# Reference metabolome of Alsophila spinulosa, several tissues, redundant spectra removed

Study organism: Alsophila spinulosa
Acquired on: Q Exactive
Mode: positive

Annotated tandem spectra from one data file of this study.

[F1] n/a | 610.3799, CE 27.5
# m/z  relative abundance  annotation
67.0549  51.6  C5H7+
69.0342  37.7  C4H5O+
69.0705  53.1  C5H9+
79.0546  36.8  C6H7+
81.0704  100.0  C6H9+
85.0289  62.2  C4H5O2+
87.0081  45.1  C3H3O3+
93.0703  48.8  C7H9+
95.0859  91.5  C7H11+
105.0185  36.7  C3H5O4+
107.0857  44.3  C8H11+
109.1015  55.2  C8H13+
119.0856  37.9  C9H11+
127.0389  41.0  C6H7O3+
Result: C29H56NO12+; most likely C29H52O12 as [M+NH4]+. No structure assigned.

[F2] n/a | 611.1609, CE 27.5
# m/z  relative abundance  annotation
85.0289  25.2  C4H5O2+
111.0443  22.0  C6H7O2+
137.0596  100.0  C8H9O2+
139.0389  34.6  C7H7O3+
163.0389  21.1  C9H7O3+
167.0337  33.7  C8H7O4+
167.0701  57.6  C9H11O3+
195.0651  34.4  C10H11O4+
233.0806  21.3  C13H13O4+
271.0597  31.8  C15H11O5+
331.0808  67.3  C17H15O7+
363.1071  21.5  C18H19O8+
438.2012  34.4
575.2879  23.9
Result: The ion is C27H31O16+.

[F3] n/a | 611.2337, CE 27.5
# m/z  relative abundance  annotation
69.0342  6.3  C4H5O+
81.0340  5.4  C5H5O+
85.0289  12.6  C4H5O2+
87.0081  6.6  C3H3O3+
103.0545  5.8  C8H7+
122.0363  6.4
127.0388  6.1  C6H7O3+
131.0491  10.4  C9H7O+
133.0647  12.4  C9H9O+
137.0596  100.0  C8H9O2+
151.0753  6.7  C9H11O2+
163.0750  19.4  C10H11O2+
295.1327  7.0  C19H19O3+
327.1584  9.3  C20H23O4+
Result: The ion is C29H39O14+.

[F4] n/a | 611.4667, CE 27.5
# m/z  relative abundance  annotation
55.0550  35.5  C4H7+
67.0549  100.0  C5H7+
79.0547  78.4  C6H7+
81.0704  96.2  C6H9+
91.0546  76.1  C7H7+
93.0702  91.8  C7H9+
95.0858  61.8  C7H11+
105.0701  79.1  C8H9+
107.0857  44.8  C8H11+
119.0856  58.8  C9H11+
131.0853  47.3  C10H11+
133.1010  39.1  C10H13+
145.1009  36.8  C11H13+
611.4659  83.0  C39H63O5+ precursor
Result: The ion is C39H63O5+.

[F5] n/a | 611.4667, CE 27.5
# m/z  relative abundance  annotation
55.0551  41.3  C4H7+
67.0550  73.1  C5H7+
79.0548  84.5  C6H7+
81.0704  79.6  C6H9+
91.0546  84.0  C7H7+
93.0703  85.2  C7H9+
95.0859  77.1  C7H11+
105.0702  72.7  C8H9+
107.0857  43.1  C8H11+
119.0854  59.8  C9H11+
131.0854  47.6  C10H11+
133.1010  35.3  C10H13+
145.1009  35.4  C11H13+
611.4669  100.0  C39H63O5+ precursor
Result: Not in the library, but it fragments like DG 36:6 offset by -2.0157 = -H2. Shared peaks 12, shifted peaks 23. Formula C39H62O5, [M+H]+. Most simply two fewer hydrogens (one more ring or double bond), position undetermined. The formula is firmer than the structure.

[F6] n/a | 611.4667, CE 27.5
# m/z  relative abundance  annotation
55.0550  28.8  C4H7+
67.0550  42.6  C5H7+
79.0548  28.2  C6H7+
81.0704  49.1  C6H9+
91.0547  25.3  C7H7+
93.0703  39.5  C7H9+
105.0702  37.5  C8H9+
119.0857  21.4  C9H11+
131.0852  29.9  C10H11+
143.0857  27.1  C11H11+
145.1010  31.3  C11H13+
157.1012  23.1  C12H13+
593.4521  22.3
611.4692  100.0  C39H63O5+ precursor
Result: The ion is C39H63O5+.

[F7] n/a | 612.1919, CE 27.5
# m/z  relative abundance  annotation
81.0341  3.8
89.0390  4.7  C7H5+
101.0059  3.6
109.0288  3.3
117.0336  7.7  C8H5O+
127.0391  3.7
127.0862  3.3
135.0440  20.7  C8H7O2+
137.0233  92.0  C7H5O3+
137.0588  3.0
141.0657  7.7
145.0283  16.6  C9H5O2+
163.0388  100.0  C9H7O3+
461.1077  10.0  C22H21O11+ (loss of C5H13NO4)
Result: C27H34NO15+; most likely C27H30O15 as [M+NH4]+. No structure assigned.

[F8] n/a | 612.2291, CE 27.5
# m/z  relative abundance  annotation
85.0289  55.3  C4H5O2+
87.0082  25.6  C3H3O3+
91.0546  34.5  C7H7+
93.0703  20.2  C7H9+
97.0288  24.6  C5H5O2+
103.0546  28.7  C8H7+
131.0491  35.9  C9H7O+
137.0596  100.0  C8H9O2+
149.0597  33.6  C9H9O2+
163.0752  38.9  C10H11O2+
175.0752  38.9  C11H11O2+
191.0702  86.3  C11H11O3+
233.0805  28.1  C13H13O4+
379.1021  27.7  C18H19O9+
Result: C28H38NO14+; most likely C28H34O14 as [M+NH4]+. No structure assigned.
